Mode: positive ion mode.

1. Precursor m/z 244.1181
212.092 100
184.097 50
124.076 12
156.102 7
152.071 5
The ion is C11H18NO5+. Likely class: Carboxylic acids and derivatives. (p = 1.00). tR 4.8 min.
Annotated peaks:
- 124.076 = C7H10NO+
- 152.071 = C8H10NO2+ loss of C3H8O3
- 156.102 = C8H14NO2+ loss of C3H4O3
- 184.097 = C9H14NO3+ loss of C2H4O2
- 212.092 = C10H14NO4+ loss of CH4O

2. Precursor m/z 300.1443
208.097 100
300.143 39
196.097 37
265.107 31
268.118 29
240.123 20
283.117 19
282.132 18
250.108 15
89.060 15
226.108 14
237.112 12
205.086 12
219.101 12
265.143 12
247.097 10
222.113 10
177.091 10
The ion is C14H22NO6+. (p = 1.00). tR 4.8 min.
Annotated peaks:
- 89.060 = C4H9O2+
- 177.091 = C11H13O2+
- 196.097 = C10H14NO3+
- 205.086 = C12H13O3+ loss of C2H9NO3
- 208.097 = C11H14NO3+ loss of C3H8O3
- 219.101 = C13H15O3+ loss of CH7NO3
- 222.113 = C12H16NO3+ loss of C2H6O3
- 226.108 = C11H16NO4+ loss of C3H6O2
- 237.112 = C13H17O4+ loss of CH5NO2
- 240.123 = C12H18NO4+ loss of C2H4O2
- 247.097 = C14H15O4+ loss of 2 H2O + NH3
- 250.108 = C13H16NO4+ loss of CH6O2
- 265.107 = C14H17O5+ loss of H2O + NH3
- 268.118 = C13H18NO5+ loss of CH4O
- 283.117 = C14H19O6+ loss of NH3
- 300.143 = precursor

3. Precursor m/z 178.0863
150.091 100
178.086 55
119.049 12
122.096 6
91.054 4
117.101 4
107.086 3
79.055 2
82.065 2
The ion is C10H12NO2+. (p = 1.00). tR 4.8 min.
Annotated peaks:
- 91.054 = C7H7+ loss of C3H5NO2
- 119.049 = C8H7O+ loss of C2H5NO
- 122.096 = C8H12N+ loss of C2O2
- 150.091 = C9H12NO+ loss of CO
- 178.086 = precursor

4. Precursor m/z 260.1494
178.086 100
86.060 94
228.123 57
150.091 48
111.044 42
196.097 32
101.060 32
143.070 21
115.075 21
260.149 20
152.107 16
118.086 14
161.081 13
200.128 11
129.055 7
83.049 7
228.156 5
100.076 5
Ion C12H22NO5+, likely [M+H]+ of C12H21NO5; structure open. (p = 0.99). tR 4.8 min.
Annotated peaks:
- 83.049 = C5H7O+
- 86.060 = C4H8NO+
- 100.076 = C5H10NO+
- 101.060 = C5H9O2+
- 111.044 = C6H7O2+
- 115.075 = C6H11O2+
- 118.086 = C5H12NO2+
- 129.055 = C6H9O3+
- 143.070 = C7H11O3+
- 150.091 = C9H12NO+
- 152.107 = C9H14NO+
- 161.081 = C7H13O4+ loss of C5H9NO
- 178.086 = C10H12NO2+ loss of C2H10O3
- 196.097 = C10H14NO3+ loss of C2H8O2
- 200.128 = C10H18NO3+ loss of C2H4O2
- 228.123 = C11H18NO4+ loss of CH4O
- 260.149 = precursor

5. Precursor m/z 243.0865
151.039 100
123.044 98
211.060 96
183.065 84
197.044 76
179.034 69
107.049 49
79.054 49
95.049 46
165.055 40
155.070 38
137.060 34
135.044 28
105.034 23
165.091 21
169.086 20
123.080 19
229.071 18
Ion C11H15O6+, likely [M+H]+ of C11H14O6; structure open. (p = 0.98). tR 4.9 min.
Annotated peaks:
- 79.054 = C6H7+
- 95.049 = C6H7O+
- 105.034 = C7H5O+
- 107.049 = C7H7O+
- 123.044 = C7H7O2+
- 135.044 = C8H7O2+
- 137.060 = C8H9O2+
- 151.039 = C8H7O3+ loss of C3H8O3
- 155.070 = C8H11O3+ loss of C3H4O3
- 165.055 = C9H9O3+ loss of C2H6O3
- 165.091 = C10H13O2+ loss of CH2O4
- 169.086 = C9H13O3+ loss of C2H2O3
- 179.034 = C9H7O4+ loss of C2H8O2
- 183.065 = C9H11O4+ loss of C2H4O2
- 197.044 = C9H9O5+ loss of C2H6O
- 211.060 = C10H11O5+ loss of CH4O
- 229.071 = C10H13O6+ loss of CH2

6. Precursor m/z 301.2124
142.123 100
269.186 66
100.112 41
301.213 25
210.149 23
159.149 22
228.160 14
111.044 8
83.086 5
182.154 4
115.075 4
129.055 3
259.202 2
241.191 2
Ion C15H29N2O4+, likely [M+H]+ of C15H28N2O4; structure open. Likely class: Fatty Acyls. (p = 1.00). tR 4.9 min.
Structure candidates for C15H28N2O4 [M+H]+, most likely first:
- CC(=O)NCCCCCCNC(=O)CCCCCC(=O)O (in silico) 0.06
- COC(=O)CCCCC(=O)NCCCCCCNC(C)=O (in silico) 0.06
- not listed 0.88
Annotated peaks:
- 83.086 = C6H11+
- 100.112 = C6H14N+
- 111.044 = C6H7O2+
- 142.123 = C8H16NO+
- 159.149 = C8H19N2O+
- 182.154 = C11H20NO+
- 210.149 = C12H20NO2+ loss of C3H9NO2
- 228.160 = C12H22NO3+ loss of C3H7NO
- 269.186 = C14H25N2O3+ loss of CH4O
- 301.213 = precursor

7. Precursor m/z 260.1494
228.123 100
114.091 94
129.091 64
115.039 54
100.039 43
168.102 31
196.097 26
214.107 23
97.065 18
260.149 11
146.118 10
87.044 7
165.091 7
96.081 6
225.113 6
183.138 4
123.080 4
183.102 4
The ion is C12H22NO5+. Likely class: Fatty Acyls. (p = 1.00). tR 5.2 min.
Annotated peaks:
- 87.044 = C4H7O2+
- 96.081 = C6H10N+
- 97.065 = C6H9O+
- 100.039 = C4H6NO2+
- 114.091 = C6H12NO+
- 115.039 = C5H7O3+
- 129.091 = C7H13O2+
- 146.118 = C7H16NO2+
- 165.091 = C10H13O2+ loss of C2H9NO3
- 168.102 = C9H14NO2+ loss of C3H8O3
- 183.102 = C10H15O3+ loss of C2H7NO2
- 183.138 = C11H19O2+ loss of CH3NO3
- 196.097 = C10H14NO3+ loss of C2H8O2
- 214.107 = C10H16NO4+ loss of C2H6O
- 225.113 = C12H17O4+ loss of H2O + NH3
- 228.123 = C11H18NO4+ loss of CH4O
- 260.149 = precursor

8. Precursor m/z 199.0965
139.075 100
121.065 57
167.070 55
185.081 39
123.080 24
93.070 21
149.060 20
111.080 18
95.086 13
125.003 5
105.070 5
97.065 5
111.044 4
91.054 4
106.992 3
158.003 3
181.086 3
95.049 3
Ion C10H15O4+, likely [M+H]+ of C10H14O4; structure open. (p = 0.95). tR 5.3 min.
Annotated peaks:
- 93.070 = C7H9+
- 95.086 = C7H11+
- 97.065 = C6H9O+
- 105.070 = C8H9+ loss of C2H6O4
- 111.044 = C6H7O2+ loss of C4H8O2
- 111.080 = C7H11O+ loss of C3H4O3
- 121.065 = C8H9O+ loss of C2H6O3
- 139.075 = C8H11O2+ loss of C2H4O2
- 149.060 = C9H9O2+ loss of CH6O2
- 167.070 = C9H11O3+ loss of CH4O
- 185.081 = C9H13O4+ loss of CH2

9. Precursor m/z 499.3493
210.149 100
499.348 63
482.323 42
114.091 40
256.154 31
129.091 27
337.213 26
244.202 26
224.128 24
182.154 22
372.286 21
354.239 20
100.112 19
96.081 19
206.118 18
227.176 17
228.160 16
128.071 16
Ion C25H47N4O6+, likely [M+H]+ of C25H46N4O6; structure open. Likely class: Fatty Acyls. (p = 1.00). tR 5.3 min.
Annotated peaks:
- 96.081 = C6H10N+
- 100.112 = C6H14N+
- 114.091 = C6H12NO+
- 128.071 = C6H10NO2+
- 129.091 = C7H13O2+
- 182.154 = C11H20NO+
- 206.118 = C12H16NO2+
- 210.149 = C12H20NO2+
- 224.128 = C12H18NO3+
- 227.176 = C12H23N2O2+
- 228.160 = C12H22NO3+
- 244.202 = C12H26N3O2+
- 256.154 = C13H22NO4+
- 337.213 = C18H29N2O4+
- 354.239 = C18H32N3O4+
- 372.286 = C19H38N3O4+
- 482.323 = C25H44N3O6+ loss of NH3
- 499.348 = precursor

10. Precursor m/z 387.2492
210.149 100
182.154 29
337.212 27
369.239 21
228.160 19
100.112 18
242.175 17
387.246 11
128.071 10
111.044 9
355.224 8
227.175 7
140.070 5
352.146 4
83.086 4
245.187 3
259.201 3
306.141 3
Ion C19H35N2O6+, likely [M+H]+ of C19H34N2O6; structure open. (p = 0.99). tR 5.4 min.
Annotated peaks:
- 100.112 = C6H14N+
- 111.044 = C6H7O2+
- 128.071 = C6H10NO2+
- 140.070 = C7H10NO2+
- 182.154 = C11H20NO+
- 210.149 = C12H20NO2+
- 227.175 = C12H23N2O2+
- 228.160 = C12H22NO3+
- 242.175 = C13H24NO3+
- 337.212 = C18H29N2O4+ loss of CH6O2
- 369.239 = C19H33N2O5+ loss of H2O
- 387.246 = precursor

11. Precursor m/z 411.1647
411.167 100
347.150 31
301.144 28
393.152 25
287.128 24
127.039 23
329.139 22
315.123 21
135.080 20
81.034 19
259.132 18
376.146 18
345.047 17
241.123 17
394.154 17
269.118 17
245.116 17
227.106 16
Ion C20H27O9+, likely [M+H]+ of C20H26O9; structure open. (p = 0.91). tR 5.5 min.
Structure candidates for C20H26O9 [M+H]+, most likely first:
- Bruceine D, CC1=CC(=O)C(O)C2(C)C1CC1OC(=O)C(O)C3(O)C4(C)OCC13C2C(O)C4O 0.15
- CC1COC2CC34C5OC(=O)C3(OC3OC(=O)C(O)C34C(C(C)(C)C)C5O)C12O 0.06
- 13,21-dihydroeurycomanone, CC1=CC(=O)C(O)C2(C)C1CC1OC(=O)C(O)C3(O)C(C)C(O)C4(O)OCC13C42 0.04
- CC1C(O)OC2CC34C5CC(C(C)(C)C)C36C(OC(=O)C6O)OC4(C(=O)O5)C21O 0.03
- COC1C2OC(=O)C(C3(O)C4OC4C4(CC(C(C)O)C(=O)O4)C13C)C21OC1(C)C 0.03
- not listed 0.69
Annotated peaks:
- 81.034 = C5H5O+
- 127.039 = C6H7O3+
- 135.080 = C9H11O+
- 227.106 = C15H15O2+
- 241.123 = C16H17O2+
- 259.132 = C16H19O3+
- 269.118 = C17H17O3+
- 287.128 = C17H19O4+
- 301.144 = C18H21O4+
- 315.123 = C18H19O5+ loss of C2H8O4
- 329.139 = C19H21O5+ loss of CH6O4
- 347.150 = C19H23O6+ loss of CH2O2 + H2O
- 411.167 = precursor

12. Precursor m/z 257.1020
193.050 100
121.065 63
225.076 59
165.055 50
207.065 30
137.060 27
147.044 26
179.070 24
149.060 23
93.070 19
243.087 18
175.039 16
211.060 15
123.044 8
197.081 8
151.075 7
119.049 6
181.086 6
The ion is C12H17O6+. (p = 1.00). tR 5.5 min.
Annotated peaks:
- 93.070 = C7H9+
- 119.049 = C8H7O+
- 121.065 = C8H9O+
- 123.044 = C7H7O2+
- 137.060 = C8H9O2+
- 147.044 = C9H7O2+
- 149.060 = C9H9O2+
- 151.075 = C9H11O2+
- 165.055 = C9H9O3+ loss of C3H8O3
- 175.039 = C10H7O3+ loss of C2H10O3
- 179.070 = C10H11O3+ loss of C2H6O3
- 181.086 = C10H13O3+ loss of C2H4O3
- 193.050 = C10H9O4+ loss of C2H8O2
- 197.081 = C10H13O4+ loss of C2H4O2
- 207.065 = C11H11O4+ loss of CH6O2
- 211.060 = C10H11O5+ loss of C2H6O
- 225.076 = C11H13O5+ loss of CH4O
- 243.087 = C11H15O6+ loss of CH2

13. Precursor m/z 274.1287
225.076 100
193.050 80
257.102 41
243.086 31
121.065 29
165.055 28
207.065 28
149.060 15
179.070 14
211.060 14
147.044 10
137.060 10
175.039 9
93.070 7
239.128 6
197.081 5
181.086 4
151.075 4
Ion C12H20NO6+, likely [M+NH4]+ of C12H16O6; structure open. (p = 0.99). tR 5.6 min.
Annotated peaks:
- 93.070 = C7H9+
- 121.065 = C8H9O+
- 137.060 = C8H9O2+
- 147.044 = C9H7O2+
- 149.060 = C9H9O2+
- 165.055 = C9H9O3+
- 175.039 = C10H7O3+ loss of C2H13NO3
- 179.070 = C10H11O3+ loss of C2H9NO3
- 181.086 = C10H13O3+ loss of C2H7NO3
- 193.050 = C10H9O4+ loss of C2H11NO2
- 197.081 = C10H13O4+ loss of C2H7NO2
- 207.065 = C11H11O4+ loss of CH9NO2
- 211.060 = C10H11O5+ loss of C2H9NO
- 225.076 = C11H13O5+ loss of CH7NO
- 243.086 = C11H15O6+ loss of CH5N
- 257.102 = C12H17O6+ loss of NH3

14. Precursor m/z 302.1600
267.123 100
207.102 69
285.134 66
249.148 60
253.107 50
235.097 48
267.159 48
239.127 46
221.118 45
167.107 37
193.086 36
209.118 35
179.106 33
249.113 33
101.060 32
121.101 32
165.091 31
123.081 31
Ion C14H24NO6+, likely [M+NH4]+ of C14H20O6; structure open. (p = 0.95). tR 5.6 min.
Annotated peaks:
- 101.060 = C5H9O2+
- 121.101 = C9H13+
- 165.091 = C10H13O2+
- 167.107 = C10H15O2+
- 179.106 = C11H15O2+
- 193.086 = C11H13O3+
- 207.102 = C12H15O3+ loss of C2H9NO3
- 209.118 = C12H17O3+ loss of C2H7NO3
- 221.118 = C13H17O3+ loss of CH7NO3
- 235.097 = C13H15O4+ loss of CH9NO2
- 249.113 = C14H17O4+ loss of 2 H2O + NH3
- 253.107 = C13H17O5+ loss of CH7NO
- 267.123 = C14H19O5+ loss of H2O + NH3
- 285.134 = C14H21O6+ loss of NH3

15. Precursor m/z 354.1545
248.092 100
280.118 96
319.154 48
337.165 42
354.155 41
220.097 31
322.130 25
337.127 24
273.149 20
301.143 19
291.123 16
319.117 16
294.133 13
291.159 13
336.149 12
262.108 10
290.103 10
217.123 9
The ion is C17H24NO7+. (p = 0.95). tR 5.8 min.
Annotated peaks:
- 217.123 = C14H17O2+
- 220.097 = C12H14NO3+
- 248.092 = C13H14NO4+
- 262.108 = C14H16NO4+ loss of C3H8O3
- 280.118 = C14H18NO5+ loss of C3H6O2
- 290.103 = C15H16NO5+ loss of C2H8O2
- 291.123 = C16H19O5+ loss of CH5NO2
- 294.133 = C15H20NO5+ loss of C2H4O2
- 319.117 = C17H19O6+ loss of H2O + NH3
- 337.127 = C17H21O7+ loss of NH3
- 354.155 = precursor

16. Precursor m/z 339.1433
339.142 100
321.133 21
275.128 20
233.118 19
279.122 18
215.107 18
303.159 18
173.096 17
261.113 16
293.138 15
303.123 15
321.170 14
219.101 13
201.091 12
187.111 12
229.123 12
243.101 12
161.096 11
Not annotated. tR 5.8 min.

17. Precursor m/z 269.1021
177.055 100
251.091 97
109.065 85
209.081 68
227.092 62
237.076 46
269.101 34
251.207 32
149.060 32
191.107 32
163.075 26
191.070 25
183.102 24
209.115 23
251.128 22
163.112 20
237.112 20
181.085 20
Ion C13H17O6+, likely [M+H]+ of C13H16O6; structure open. (p = 0.89). tR 5.9 min.
Annotated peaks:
- 109.065 = C7H9O+
- 149.060 = C9H9O2+
- 163.075 = C10H11O2+
- 163.112 = C11H15O+
- 177.055 = C10H9O3+ loss of C3H8O3
- 181.085 = C10H13O3+ loss of C3H4O3
- 183.102 = C10H15O3+ loss of C3H2O3
- 191.070 = C11H11O3+ loss of C2H6O3
- 191.107 = C12H15O2+ loss of CH2O4
- 209.081 = C11H13O4+ loss of C2H4O2
- 227.092 = C11H15O5+ loss of C2H2O
- 237.076 = C12H13O5+ loss of CH4O
- 251.091 = C13H15O5+ loss of H2O
- 269.101 = precursor

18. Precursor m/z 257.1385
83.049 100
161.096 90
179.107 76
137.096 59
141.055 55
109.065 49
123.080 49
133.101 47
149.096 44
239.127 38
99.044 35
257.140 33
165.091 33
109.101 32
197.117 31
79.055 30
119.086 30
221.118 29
Ion C13H21O5+, likely [M+H]+ of C13H20O5; structure open. (p = 0.84). tR 6.0 min.
Annotated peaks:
- 79.055 = C6H7+
- 83.049 = C5H7O+
- 99.044 = C5H7O2+
- 109.065 = C7H9O+
- 109.101 = C8H13+
- 119.086 = C9H11+
- 133.101 = C10H13+
- 137.096 = C9H13O+
- 141.055 = C7H9O3+
- 149.096 = C10H13O+
- 161.096 = C11H13O+ loss of C2H8O4
- 165.091 = C10H13O2+ loss of C3H8O3
- 179.107 = C11H15O2+ loss of C2H6O3
- 197.117 = C11H17O3+ loss of C2H4O2
- 221.118 = C13H17O3+ loss of 2 H2O
- 257.140 = precursor

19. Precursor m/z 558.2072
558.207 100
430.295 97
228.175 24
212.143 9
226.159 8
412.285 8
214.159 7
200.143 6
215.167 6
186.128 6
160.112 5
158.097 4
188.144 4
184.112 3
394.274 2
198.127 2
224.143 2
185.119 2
No annotation. tR 6.0 min.

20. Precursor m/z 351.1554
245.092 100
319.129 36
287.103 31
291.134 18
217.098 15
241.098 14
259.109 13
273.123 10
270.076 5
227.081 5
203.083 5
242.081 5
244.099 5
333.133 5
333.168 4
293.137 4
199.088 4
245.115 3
The ion is C17H23N2O6+. (p = 0.98). tR 6.1 min.
Annotated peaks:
- 217.098 = C12H13N2O2+
- 241.098 = C14H13N2O2+
- 242.081 = C14H12NO3+
- 245.092 = C13H13N2O3+
- 270.076 = C15H12NO4+ loss of C2H11NO2
- 273.123 = C15H17N2O3+ loss of C2H6O3
- 287.103 = C15H15N2O4+ loss of C2H8O2
- 291.134 = C15H19N2O4+ loss of C2H4O2
- 319.129 = C16H19N2O5+ loss of CH4O

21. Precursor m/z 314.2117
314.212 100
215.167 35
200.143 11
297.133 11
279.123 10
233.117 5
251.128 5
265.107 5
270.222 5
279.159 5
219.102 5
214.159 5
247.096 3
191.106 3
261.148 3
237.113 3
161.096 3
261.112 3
The ion is C20H28NO2+. (p = 0.94). tR 6.1 min.
Annotated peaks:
- 161.096 = C11H13O+
- 191.106 = C12H15O2+
- 200.143 = C14H18N+
- 214.159 = C15H20N+
- 215.167 = C15H21N+•
- 270.222 = C19H28N+ loss of CO2
- 314.212 = precursor

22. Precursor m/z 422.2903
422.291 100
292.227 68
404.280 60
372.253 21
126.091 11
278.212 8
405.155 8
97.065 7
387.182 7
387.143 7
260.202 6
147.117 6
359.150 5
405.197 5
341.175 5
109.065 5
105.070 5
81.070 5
The ion is C24H40NO5+. (p = 0.98). tR 6.2 min.
Annotated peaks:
- 81.070 = C6H9+
- 97.065 = C6H9O+
- 105.070 = C8H9+
- 109.065 = C7H9O+
- 126.091 = C7H12NO+
- 147.117 = C11H15+
- 278.212 = C17H28NO2+
- 292.227 = C18H30NO2+
- 372.253 = C23H34NO3+ loss of CH6O2
- 404.280 = C24H38NO4+ loss of H2O
- 422.291 = precursor

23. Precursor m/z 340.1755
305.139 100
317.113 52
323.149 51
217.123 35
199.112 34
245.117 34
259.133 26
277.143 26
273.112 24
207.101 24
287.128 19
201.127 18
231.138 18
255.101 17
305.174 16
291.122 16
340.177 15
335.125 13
Ion C17H26NO6+, likely [M+NH4]+ of C17H22O6; structure open. (p = 0.95). tR 6.3 min.
Annotated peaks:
- 199.112 = C14H15O+
- 201.127 = C14H17O+
- 207.101 = C12H15O3+
- 217.123 = C14H17O2+
- 231.138 = C15H19O2+
- 245.117 = C15H17O3+ loss of C2H9NO3
- 255.101 = C16H15O3+ loss of CH11NO3
- 259.133 = C16H19O3+ loss of CH7NO3
- 273.112 = C16H17O4+ loss of CH9NO2
- 277.143 = C16H21O4+ loss of CH5NO2
- 287.128 = C17H19O4+ loss of 2 H2O + NH3
- 291.122 = C16H19O5+ loss of CH7NO
- 305.139 = C17H21O5+ loss of H2O + NH3
- 323.149 = C17H23O6+ loss of NH3
- 340.177 = precursor

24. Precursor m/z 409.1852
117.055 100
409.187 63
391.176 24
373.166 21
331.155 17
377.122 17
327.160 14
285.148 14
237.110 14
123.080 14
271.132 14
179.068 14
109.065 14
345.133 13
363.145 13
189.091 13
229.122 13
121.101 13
Best ion formula, uncertain: C21H29O8+. (p = 0.81). tR 6.3 min.
Annotated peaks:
- 109.065 = C7H9O+
- 117.055 = C5H9O3+
- 121.101 = C9H13+
- 189.091 = C12H13O2+
- 229.122 = C15H17O2+
- 271.132 = C17H19O3+
- 327.160 = C20H23O4+ loss of CH6O4
- 331.155 = C19H23O5+ loss of C2H6O3
- 345.133 = C19H21O6+ loss of C2H8O2
- 363.145 = C19H23O7+ loss of C2H6O
- 391.176 = C21H27O7+ loss of H2O
- 409.187 = precursor

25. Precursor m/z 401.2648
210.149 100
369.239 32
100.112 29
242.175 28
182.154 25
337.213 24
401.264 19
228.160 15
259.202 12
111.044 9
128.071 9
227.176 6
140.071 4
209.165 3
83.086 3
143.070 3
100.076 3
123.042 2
Ion C20H37N2O6+, likely [M+H]+ of C20H36N2O6; structure open. Likely class: Fatty Acyls. (p = 1.00). tR 6.4 min.
Structure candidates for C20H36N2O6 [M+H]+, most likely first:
- COC(=O)CCCCC(=O)NCCCCCCNC(=O)CCCCC(=O)OC 0.24
- O=C(O)CCCCCC(=O)NCCCCCCNC(=O)CCCCCC(=O)O 0.03
- not listed 0.73
Annotated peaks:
- 100.112 = C6H14N+
- 111.044 = C6H7O2+
- 128.071 = C6H10NO2+
- 182.154 = C11H20NO+
- 210.149 = C12H20NO2+
- 227.176 = C12H23N2O2+
- 228.160 = C12H22NO3+
- 242.175 = C13H24NO3+
- 259.202 = C13H27N2O3+
- 337.213 = C18H29N2O4+ loss of C2H8O2
- 369.239 = C19H33N2O5+ loss of CH4O
- 401.264 = precursor

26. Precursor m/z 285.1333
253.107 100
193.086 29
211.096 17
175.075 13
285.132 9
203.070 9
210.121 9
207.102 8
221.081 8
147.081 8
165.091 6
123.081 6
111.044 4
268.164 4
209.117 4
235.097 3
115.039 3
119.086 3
Ion C14H21O6+, likely [M+H]+ of C14H20O6; structure open. (p = 0.90). tR 6.6 min.
Annotated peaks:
- 111.044 = C6H7O2+
- 147.081 = C10H11O+
- 165.091 = C10H13O2+
- 175.075 = C11H11O2+
- 193.086 = C11H13O3+ loss of C3H8O3
- 203.070 = C12H11O3+ loss of C2H10O3
- 207.102 = C12H15O3+ loss of C2H6O3
- 211.096 = C11H15O4+ loss of C3H6O2
- 221.081 = C12H13O4+ loss of C2H8O2
- 253.107 = C13H17O5+ loss of CH4O
- 285.132 = precursor

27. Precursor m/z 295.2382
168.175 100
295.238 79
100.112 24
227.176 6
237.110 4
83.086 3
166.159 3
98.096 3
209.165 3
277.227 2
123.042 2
The ion is C17H31N2O2+. (p = 0.97). tR 6.8 min.
Annotated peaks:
- 100.112 = C6H14N+
- 168.175 = C11H22N+
- 227.176 = C12H23N2O2+ loss of C5H8
- 295.238 = precursor

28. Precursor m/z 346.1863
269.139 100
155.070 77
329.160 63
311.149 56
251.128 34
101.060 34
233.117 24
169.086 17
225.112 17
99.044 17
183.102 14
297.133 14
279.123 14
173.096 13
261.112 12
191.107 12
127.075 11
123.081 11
Ion C16H28NO7+, likely [M+NH4]+ of C16H24O7; structure open. (p = 0.98). tR 6.8 min.
Annotated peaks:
- 99.044 = C5H7O2+
- 101.060 = C5H9O2+
- 127.075 = C7H11O2+
- 155.070 = C8H11O3+
- 169.086 = C9H13O3+
- 173.096 = C12H13O+
- 183.102 = C10H15O3+
- 225.112 = C12H17O4+
- 233.117 = C14H17O3+
- 251.128 = C14H19O4+ loss of C2H9NO3
- 261.112 = C15H17O4+ loss of CH11NO3
- 269.139 = C14H21O5+ loss of C2H7NO2
- 279.123 = C15H19O5+ loss of CH9NO2
- 297.133 = C15H21O6+ loss of CH7NO
- 311.149 = C16H23O6+ loss of H2O + NH3
- 329.160 = C16H25O7+ loss of NH3

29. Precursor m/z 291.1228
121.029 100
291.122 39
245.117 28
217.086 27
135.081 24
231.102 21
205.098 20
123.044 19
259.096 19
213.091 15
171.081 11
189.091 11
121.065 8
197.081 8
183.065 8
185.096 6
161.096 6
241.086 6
The ion is C16H19O5+. (p = 0.99). tR 6.9 min.
Annotated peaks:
- 121.029 = C7H5O2+
- 121.065 = C8H9O+
- 123.044 = C7H7O2+
- 135.081 = C9H11O+
- 161.096 = C11H13O+
- 171.081 = C12H11O+
- 183.065 = C9H11O4+
- 185.096 = C13H13O+
- 189.091 = C12H13O2+
- 197.081 = C10H13O4+ loss of C6H6O
- 213.091 = C14H13O2+ loss of C2H6O3
- 217.086 = C13H13O3+ loss of C3H6O2
- 231.102 = C14H15O3+ loss of C2H4O2
- 241.086 = C15H13O3+ loss of CH6O2
- 245.117 = C15H17O3+ loss of CH2O2
- 259.096 = C15H15O4+ loss of CH4O
- 291.122 = precursor

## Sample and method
Source given for the study: environmental samples
MS platform: Q Exactive
Run details: extract: PPL solid-phase extraction, methanol eluate; material: seawater dissolved organic matter extract; setting: dark incubation experiment
Title: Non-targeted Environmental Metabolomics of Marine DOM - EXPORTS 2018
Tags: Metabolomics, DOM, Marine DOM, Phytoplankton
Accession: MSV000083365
